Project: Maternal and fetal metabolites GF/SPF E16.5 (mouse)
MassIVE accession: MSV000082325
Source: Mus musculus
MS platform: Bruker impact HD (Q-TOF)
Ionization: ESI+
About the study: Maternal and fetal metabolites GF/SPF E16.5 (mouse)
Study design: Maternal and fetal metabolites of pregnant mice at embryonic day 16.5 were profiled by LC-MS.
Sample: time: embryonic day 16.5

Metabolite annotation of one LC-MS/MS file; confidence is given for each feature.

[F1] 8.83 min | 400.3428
picco 85.0287: 16 "C4H5O2+"
picco 101.0996: 1
picco 144.1035: 2
picco 199.0736: 1
picco 239.2362: 1 "C16H31O+"
picco 299.1608: 2
picco 341.2684: 5 "C20H37O4+"
picco 342.2701: 1
picco 367.1968: 1
picco 400.3423: 100 "C23H46NO4+ precursor"
Assignment: Composition C23H46NO4+; not identified further. Class: Fatty Acyls.

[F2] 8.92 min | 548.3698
picco 104.1076: 21 "C5H14NO+"
picco 139.1084: 5
picco 179.0492: 14 "C13H7O+"
picco 184.0735: 92 "C5H15NO4P+"
picco 204.0913: 4
picco 258.1122: 5 "C15H16NO3+"
picco 308.0906: 19 "C11H19NO7P+"
picco 321.7582: 5
picco 367.2870: 5
picco 373.2166: 6
picco 385.7664: 4
picco 394.7867: 15
picco 395.2593: 5
picco 411.3058: 19
picco 413.0191: 6
picco 465.7452: 4
picco 542.8032: 5
picco 548.3702: 100 "C28H55NO7P+ precursor"
Assignment: Level 3: LPC 20:2 | C28H54NO7P | [M+H]+.

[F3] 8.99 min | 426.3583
picco 85.0288: 13 "C4H5O2+"
picco 144.1021: 2 "C7H14NO2+"
picco 265.2542: 1
picco 367.2861: 1 "C22H39O4+"
picco 426.3585: 100 "C25H48NO4+ precursor"
Assignment: Composition C25H48NO4+; not identified further. Class: Fatty Acyls.

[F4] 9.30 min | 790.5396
picco 125.0011: 4
picco 184.0732: 100 "C5H15NO4P+"
picco 185.0791: 8
picco 186.0768: 3
picco 649.5193: 41 "C43H69O4+"
picco 650.5232: 24
picco 651.5283: 4
picco 786.6094: 10
picco 787.6010: 13
picco 788.6115: 4
picco 790.5324: 23 "C45H77NO8P+ precursor"
Assignment: Composition C45H77NO8P+; not identified further. Class: Glycerophospholipids.

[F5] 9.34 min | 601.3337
picco 155.0106: 10 "C3H8O5P+"
picco 184.0714: 5
picco 335.0761: 5
picco 341.3045: 100 "C21H41O3+"
picco 342.3069: 15
picco 415.2596: 3
picco 583.3251: 19 "C27H52O11P+"
picco 584.3321: 4
Assignment: Lipid LPI 18:0 (C27H53O12P, [M+H]+); chains and positions are not fixed.
